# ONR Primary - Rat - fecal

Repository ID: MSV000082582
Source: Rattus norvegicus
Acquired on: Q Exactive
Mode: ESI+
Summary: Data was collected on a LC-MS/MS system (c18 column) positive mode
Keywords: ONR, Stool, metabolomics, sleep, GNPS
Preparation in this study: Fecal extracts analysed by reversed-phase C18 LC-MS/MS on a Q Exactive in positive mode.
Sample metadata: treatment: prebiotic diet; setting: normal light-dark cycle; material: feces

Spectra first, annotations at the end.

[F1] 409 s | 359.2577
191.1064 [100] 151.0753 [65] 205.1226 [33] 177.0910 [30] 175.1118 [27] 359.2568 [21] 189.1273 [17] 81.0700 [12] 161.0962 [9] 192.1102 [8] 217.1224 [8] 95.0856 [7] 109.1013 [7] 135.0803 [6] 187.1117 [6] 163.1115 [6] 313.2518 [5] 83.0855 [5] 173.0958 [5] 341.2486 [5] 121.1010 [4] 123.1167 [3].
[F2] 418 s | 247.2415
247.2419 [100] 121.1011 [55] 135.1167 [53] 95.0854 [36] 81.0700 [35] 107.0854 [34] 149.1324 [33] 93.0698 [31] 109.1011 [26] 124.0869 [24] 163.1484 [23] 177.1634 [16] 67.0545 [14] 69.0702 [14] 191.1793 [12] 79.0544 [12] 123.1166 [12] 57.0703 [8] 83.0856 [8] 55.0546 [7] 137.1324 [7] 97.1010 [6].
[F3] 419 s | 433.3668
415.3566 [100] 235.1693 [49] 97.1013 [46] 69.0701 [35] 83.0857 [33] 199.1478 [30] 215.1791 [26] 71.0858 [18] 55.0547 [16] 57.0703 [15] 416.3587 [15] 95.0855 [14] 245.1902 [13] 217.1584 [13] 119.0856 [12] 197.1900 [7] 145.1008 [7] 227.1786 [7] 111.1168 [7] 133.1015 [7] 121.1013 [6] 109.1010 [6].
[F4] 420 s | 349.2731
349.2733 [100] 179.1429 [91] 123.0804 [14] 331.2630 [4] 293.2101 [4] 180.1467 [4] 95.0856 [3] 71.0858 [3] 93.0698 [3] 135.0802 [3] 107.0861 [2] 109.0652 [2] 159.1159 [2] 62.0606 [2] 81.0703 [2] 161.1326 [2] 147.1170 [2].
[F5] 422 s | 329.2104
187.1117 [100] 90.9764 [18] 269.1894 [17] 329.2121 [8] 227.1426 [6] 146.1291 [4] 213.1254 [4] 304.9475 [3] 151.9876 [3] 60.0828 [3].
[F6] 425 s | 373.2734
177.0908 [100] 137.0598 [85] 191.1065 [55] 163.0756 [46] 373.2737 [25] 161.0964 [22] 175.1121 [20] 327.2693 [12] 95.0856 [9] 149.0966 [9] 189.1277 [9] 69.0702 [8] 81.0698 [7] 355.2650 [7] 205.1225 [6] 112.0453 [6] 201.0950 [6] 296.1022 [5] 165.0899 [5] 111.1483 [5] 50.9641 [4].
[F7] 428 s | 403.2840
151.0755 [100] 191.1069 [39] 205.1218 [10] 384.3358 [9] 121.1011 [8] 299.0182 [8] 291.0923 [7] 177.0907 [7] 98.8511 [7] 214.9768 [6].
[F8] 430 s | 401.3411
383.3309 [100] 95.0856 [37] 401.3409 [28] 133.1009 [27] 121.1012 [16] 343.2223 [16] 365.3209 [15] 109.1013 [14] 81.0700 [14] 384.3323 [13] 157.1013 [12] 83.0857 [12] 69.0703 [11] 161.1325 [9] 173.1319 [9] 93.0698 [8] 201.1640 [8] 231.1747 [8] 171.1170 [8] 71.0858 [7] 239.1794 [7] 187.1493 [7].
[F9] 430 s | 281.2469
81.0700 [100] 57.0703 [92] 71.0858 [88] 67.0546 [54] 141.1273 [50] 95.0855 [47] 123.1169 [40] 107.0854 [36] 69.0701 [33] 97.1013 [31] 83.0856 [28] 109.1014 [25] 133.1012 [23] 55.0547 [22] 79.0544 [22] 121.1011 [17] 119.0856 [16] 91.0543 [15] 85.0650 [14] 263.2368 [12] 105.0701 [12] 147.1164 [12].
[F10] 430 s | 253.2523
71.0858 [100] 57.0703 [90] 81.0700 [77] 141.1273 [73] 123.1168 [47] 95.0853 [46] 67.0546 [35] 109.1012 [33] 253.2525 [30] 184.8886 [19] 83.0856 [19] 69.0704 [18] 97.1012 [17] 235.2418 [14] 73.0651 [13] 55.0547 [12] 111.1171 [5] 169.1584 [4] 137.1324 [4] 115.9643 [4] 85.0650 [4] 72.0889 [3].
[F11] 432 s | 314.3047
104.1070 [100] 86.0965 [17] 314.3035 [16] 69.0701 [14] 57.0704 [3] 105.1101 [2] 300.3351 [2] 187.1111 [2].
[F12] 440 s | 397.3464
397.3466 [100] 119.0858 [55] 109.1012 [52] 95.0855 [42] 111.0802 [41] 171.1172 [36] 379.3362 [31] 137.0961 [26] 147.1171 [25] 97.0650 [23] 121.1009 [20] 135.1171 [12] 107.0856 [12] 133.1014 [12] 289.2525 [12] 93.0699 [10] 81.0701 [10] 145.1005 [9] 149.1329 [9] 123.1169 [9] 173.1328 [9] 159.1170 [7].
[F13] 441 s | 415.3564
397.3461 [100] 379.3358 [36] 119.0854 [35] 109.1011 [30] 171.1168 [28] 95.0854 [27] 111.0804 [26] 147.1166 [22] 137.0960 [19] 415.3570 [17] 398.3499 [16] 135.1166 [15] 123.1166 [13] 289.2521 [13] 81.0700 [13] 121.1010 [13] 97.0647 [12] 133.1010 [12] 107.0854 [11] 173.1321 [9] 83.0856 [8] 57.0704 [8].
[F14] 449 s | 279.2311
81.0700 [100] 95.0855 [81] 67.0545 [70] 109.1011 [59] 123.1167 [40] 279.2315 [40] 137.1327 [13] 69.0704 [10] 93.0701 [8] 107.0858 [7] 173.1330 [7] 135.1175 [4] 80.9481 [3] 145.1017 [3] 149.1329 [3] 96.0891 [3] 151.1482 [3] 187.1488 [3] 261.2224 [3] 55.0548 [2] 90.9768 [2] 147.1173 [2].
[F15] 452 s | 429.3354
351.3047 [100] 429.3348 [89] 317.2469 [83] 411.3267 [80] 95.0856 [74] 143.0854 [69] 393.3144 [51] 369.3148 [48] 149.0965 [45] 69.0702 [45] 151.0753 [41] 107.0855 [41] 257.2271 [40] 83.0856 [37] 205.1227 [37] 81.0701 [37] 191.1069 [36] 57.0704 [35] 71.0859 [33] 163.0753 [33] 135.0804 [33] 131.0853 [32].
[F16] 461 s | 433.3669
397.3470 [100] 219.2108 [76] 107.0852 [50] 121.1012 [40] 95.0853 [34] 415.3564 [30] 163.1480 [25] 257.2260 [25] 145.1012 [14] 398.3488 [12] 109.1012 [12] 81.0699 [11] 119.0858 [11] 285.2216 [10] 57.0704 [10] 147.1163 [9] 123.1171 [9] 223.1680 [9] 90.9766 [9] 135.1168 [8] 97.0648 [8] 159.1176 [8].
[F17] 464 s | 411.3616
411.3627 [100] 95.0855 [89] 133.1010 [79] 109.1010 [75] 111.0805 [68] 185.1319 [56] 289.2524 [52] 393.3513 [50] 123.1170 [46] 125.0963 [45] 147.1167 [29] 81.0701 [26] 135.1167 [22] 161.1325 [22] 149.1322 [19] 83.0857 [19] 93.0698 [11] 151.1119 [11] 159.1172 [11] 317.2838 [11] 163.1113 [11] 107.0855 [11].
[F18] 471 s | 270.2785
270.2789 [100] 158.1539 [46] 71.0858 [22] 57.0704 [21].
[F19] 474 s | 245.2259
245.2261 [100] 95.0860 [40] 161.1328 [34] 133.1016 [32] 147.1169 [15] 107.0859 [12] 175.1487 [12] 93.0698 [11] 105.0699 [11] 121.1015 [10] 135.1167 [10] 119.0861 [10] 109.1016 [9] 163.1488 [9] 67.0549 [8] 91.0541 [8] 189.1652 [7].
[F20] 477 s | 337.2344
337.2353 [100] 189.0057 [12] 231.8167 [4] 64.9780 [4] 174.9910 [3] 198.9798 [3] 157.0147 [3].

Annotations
F1 (359.2577): The ion is C23H35O3+.
Assigned peaks: 81.0700 C6H9+; 83.0855 C6H11+; 95.0856 C7H11+; 109.1013 C8H13+; 121.1010 C9H13+; 135.0803 C9H11O+; 151.0753 C9H11O2+; 161.0962 C11H13O+; 163.1115 C11H15O+; 173.0958 C12H13O+; 175.1118 C12H15O+; 177.0910 C11H13O2+; 187.1117 C13H15O+; 189.1273 C13H17O+; 191.1064 C12H15O2+; 205.1226 C13H17O2+; 217.1224 C14H17O2+; 313.2518 C22H33O+ (CH2O2 lost); 341.2486 C23H33O2+ (H2O lost); 359.2568 C23H35O3+ (precursor)
F2 (247.2415): The ion is C18H31+. (p = 1.00).
Assigned peaks: 55.0546 C4H7+; 57.0703 C4H9+; 67.0545 C5H7+; 69.0702 C5H9+; 79.0544 C6H7+; 81.0700 C6H9+; 83.0856 C6H11+; 93.0698 C7H9+; 95.0854 C7H11+; 97.1010 C7H13+; 107.0854 C8H11+; 109.1011 C8H13+; 121.1011 C9H13+; 123.1166 C9H15+; 135.1167 C10H15+; 137.1324 C10H17+; 149.1324 C11H17+ (C7H14 lost); 163.1484 C12H19+ (C6H12 lost); 177.1634 C13H21+ (C5H10 lost); 191.1793 C14H23+ (C4H8 lost); 247.2419 C18H31+ (precursor)
F3 (433.3668): Best ion formula, uncertain: C28H49O3+. (p = 0.74).
Assigned peaks: 55.0547 C4H7+; 57.0703 C4H9+; 69.0701 C5H9+; 71.0858 C5H11+; 83.0857 C6H11+; 95.0855 C7H11+; 97.1013 C7H13+; 109.1010 C8H13+; 111.1168 C8H15+; 119.0856 C9H11+; 121.1013 C9H13+; 133.1015 C10H13+; 145.1008 C11H13+; 197.1900 C13H25O+; 199.1478 C15H19+; 215.1791 C16H23+; 217.1584 C15H21O+; 227.1786 C17H23+; 235.1693 C15H23O2+; 245.1902 C17H25O+; 415.3566 C28H47O2+ (H2O lost)
F4 (349.2731): The ion is C22H37O3+.
Assigned peaks: 123.0804 C8H11O+; 179.1429 C12H19O+; 293.2101 C18H29O3+ (C4H8 lost); 331.2630 C22H35O2+ (H2O lost); 349.2733 C22H37O3+ (precursor)
F5 (329.2104): Ion C21H29O3+, likely [M+H]+ of C21H28O3; structure open. (p = 0.96).
Ranked candidates for C21H28O3 [M+H]+: methyl 7-oxodehydroabietate, COC(=O)C1(C)CCCC2(C)c3ccc(C(C)C)cc3C(=O)CC12 0.49; COC(=O)C1(C)CCCC2(C)c3cc(O)c(C(C)C)cc3C=CC12 0.14; C=C(C)c1cc(O)cc2c1CCC1C(C)(C(=O)OC)CCCC21C 0.06; other 0.31
Assigned peaks: 187.1117 C13H15O+; 227.1426 C16H19O+; 269.1894 C19H25O+ (C2H4O2 lost); 329.2121 C21H29O3+ (precursor)
F6 (373.2734): The ion is C24H37O3+.
Assigned peaks: 69.0702 C5H9+; 81.0698 C6H9+; 95.0856 C7H11+; 137.0598 C8H9O2+; 149.0966 C10H13O+; 161.0964 C11H13O+; 163.0756 C10H11O2+; 165.0899 C10H13O2+; 175.1121 C12H15O+; 177.0908 C11H13O2+; 189.1277 C13H17O+; 191.1065 C12H15O2+; 205.1225 C13H17O2+; 327.2693 C23H35O+ (CH2O2 lost); 373.2737 C24H37O3+ (precursor)
F7 (403.2840): The ion is C25H39O4+. (p = 1.00).
Assigned peaks: 121.1011 C9H13+; 151.0755 C9H11O2+; 177.0907 C11H13O2+; 191.1069 C12H15O2+; 205.1218 C13H17O2+
F8 (401.3411): The ion is C27H45O2+. Class: Steroids and steroid derivatives. (p = 1.00).
Assigned peaks: 69.0703 C5H9+; 71.0858 C5H11+; 81.0700 C6H9+; 83.0857 C6H11+; 93.0698 C7H9+; 95.0856 C7H11+; 109.1013 C8H13+; 121.1012 C9H13+; 133.1009 C10H13+; 157.1013 C12H13+; 161.1325 C12H17+; 171.1170 C13H15+; 173.1319 C13H17+; 201.1640 C15H21+; 231.1747 C16H23O+; 365.3209 C27H41+ (2 H2O lost); 383.3309 C27H43O+ (H2O lost); 401.3409 C27H45O2+ (precursor)
F9 (281.2469): The ion is C18H33O2+.
Assigned peaks: 55.0547 C4H7+; 57.0703 C4H9+; 67.0546 C5H7+; 69.0701 C5H9+; 71.0858 C5H11+; 79.0544 C6H7+; 81.0700 C6H9+; 83.0856 C6H11+; 85.0650 C5H9O+; 91.0543 C7H7+; 95.0855 C7H11+; 97.1013 C7H13+; 105.0701 C8H9+; 107.0854 C8H11+; 109.1014 C8H13+; 119.0856 C9H11+; 121.1011 C9H13+; 123.1169 C9H15+; 133.1012 C10H13+; 141.1273 C9H17O+; 147.1164 C11H15+; 263.2368 C18H31O+ (H2O lost)
F10 (253.2523): The ion is C17H33O+. Class: Fatty Acyls.
Assigned peaks: 55.0547 C4H7+; 57.0703 C4H9+; 67.0546 C5H7+; 69.0704 C5H9+; 71.0858 C5H11+; 73.0651 C4H9O+; 81.0700 C6H9+; 83.0856 C6H11+; 95.0853 C7H11+; 97.1012 C7H13+; 109.1012 C8H13+; 111.1171 C8H15+; 123.1168 C9H15+; 141.1273 C9H17O+; 235.2418 C17H31+ (H2O lost); 253.2525 C17H33O+ (precursor)
F11 (314.3047): Ion C19H40NO2+, likely [M+H]+ of C19H39NO2; structure open.
Ranked candidates for C19H39NO2 [M+H]+: N-[(2R)-1-hydroxy-3-methylbutan-2-yl]tetradecanamide, CCCCCCCCCCCCCC(=O)NC(CO)C(C)C 0.16; other 0.84
Assigned peaks: 69.0701 C5H9+; 86.0965 C5H12N+; 104.1070 C5H14NO+; 314.3035 C19H40NO2+ (precursor)
F12 (397.3464): The ion is C28H45O+. (p = 1.00) Possibly an in-source product of F13.
Assigned peaks: 81.0701 C6H9+; 93.0699 C7H9+; 95.0855 C7H11+; 97.0650 C6H9O+; 107.0856 C8H11+; 109.1012 C8H13+; 111.0802 C7H11O+; 119.0858 C9H11+; 121.1009 C9H13+; 123.1169 C9H15+; 133.1014 C10H13+; 135.1171 C10H15+; 137.0961 C9H13O+; 145.1005 C11H13+; 147.1171 C11H15+; 149.1329 C11H17+; 159.1170 C12H15+; 171.1172 C13H15+; 173.1328 C13H17+; 289.2525 C20H33O+; 379.3362 C28H43+ (H2O lost); 397.3466 C28H45O+ (precursor)
F13 (415.3564): The ion is C28H47O2+. Class: Steroids and steroid derivatives.
Assigned peaks: 57.0704 C4H9+; 81.0700 C6H9+; 83.0856 C6H11+; 95.0854 C7H11+; 97.0647 C6H9O+; 107.0854 C8H11+; 109.1011 C8H13+; 111.0804 C7H11O+; 119.0854 C9H11+; 121.1010 C9H13+; 123.1166 C9H15+; 133.1010 C10H13+; 135.1166 C10H15+; 137.0960 C9H13O+; 147.1166 C11H15+; 171.1168 C13H15+; 173.1321 C13H17+; 289.2521 C20H33O+; 379.3358 C28H43+ (2 H2O lost); 397.3461 C28H45O+ (H2O lost); 415.3570 C28H47O2+ (precursor)
F14 (279.2311): The ion is C18H31O2+.
Assigned peaks: 67.0545 C5H7+; 69.0704 C5H9+; 81.0700 C6H9+; 93.0701 C7H9+; 95.0855 C7H11+; 107.0858 C8H11+; 109.1011 C8H13+; 123.1167 C9H15+; 137.1327 C10H17+; 279.2315 C18H31O2+ (precursor)
F15 (429.3354): The ion is C28H45O3+.
Assigned peaks: 57.0704 C4H9+; 69.0702 C5H9+; 71.0859 C5H11+; 81.0701 C6H9+; 83.0856 C6H11+; 95.0856 C7H11+; 107.0855 C8H11+; 131.0853 C10H11+; 135.0804 C9H11O+; 143.0854 C11H11+; 149.0965 C10H13O+; 151.0753 C9H11O2+; 163.0753 C10H11O2+; 191.1069 C12H15O2+; 205.1227 C13H17O2+; 257.2271 C19H29+; 317.2469 C21H33O2+; 351.3047 C26H39+ (C2H6O3 lost); 369.3148 C26H41O+ (C2H4O2 lost); 393.3144 C28H41O+ (2 H2O lost); 411.3267 C28H43O2+ (H2O lost); 429.3348 C28H45O3+ (precursor)
F16 (433.3669): The ion is C28H49O3+. (p = 0.99).
Assigned peaks: 57.0704 C4H9+; 81.0699 C6H9+; 95.0853 C7H11+; 97.0648 C6H9O+; 107.0852 C8H11+; 109.1012 C8H13+; 119.0858 C9H11+; 121.1012 C9H13+; 123.1171 C9H15+; 135.1168 C10H15+; 145.1012 C11H13+; 147.1163 C11H15+; 159.1176 C12H15+; 163.1480 C12H19+; 219.2108 C16H27+; 257.2260 C19H29+; 397.3470 C28H45O+ (2 H2O lost); 415.3564 C28H47O2+ (H2O lost)
F17 (411.3616): The ion is C29H47O+.
Assigned peaks: 81.0701 C6H9+; 83.0857 C6H11+; 93.0698 C7H9+; 95.0855 C7H11+; 107.0855 C8H11+; 109.1010 C8H13+; 111.0805 C7H11O+; 123.1170 C9H15+; 125.0963 C8H13O+; 133.1010 C10H13+; 135.1167 C10H15+; 147.1167 C11H15+; 149.1322 C11H17+; 151.1119 C10H15O+; 159.1172 C12H15+; 161.1325 C12H17+; 163.1113 C11H15O+; 185.1319 C14H17+; 289.2524 C20H33O+; 317.2838 C22H37O+ (C7H10 lost); 393.3513 C29H45+ (H2O lost); 411.3627 C29H47O+ (precursor)
F18 (270.2785): Ion C17H36NO+, likely [M+H]+ of C17H35NO; structure open.
Ranked candidates for C17H35NO [M+H]+: N,N-bis(2-ethylhexyl)formamide, CCCCC(CC)CN(C=O)CC(CC)CCCC 0.28; N,N-dioctylformamide, CCCCCCCCN(C=O)CCCCCCCC 0.06; N-octylnonanamide, CCCCCCCCNC(=O)CCCCCCCC 0.04; other 0.62
Assigned peaks: 57.0704 C4H9+; 71.0858 C5H11+; 158.1539 C9H20NO+; 270.2789 C17H36NO+ (precursor)
F19 (245.2259): The ion is C18H29+. Possibly formed in the source.
Assigned peaks: 67.0549 C5H7+; 91.0541 C7H7+; 93.0698 C7H9+; 95.0860 C7H11+; 105.0699 C8H9+; 107.0859 C8H11+; 109.1016 C8H13+; 119.0861 C9H11+; 121.1015 C9H13+; 133.1016 C10H13+; 135.1167 C10H15+; 147.1169 C11H15+ (C7H14 lost); 161.1328 C12H17+ (C6H12 lost); 163.1488 C12H19+ (C6H10 lost); 175.1487 C13H19+ (C5H10 lost); 245.2261 C18H29+ (precursor)
F20 (337.2344): No annotation.
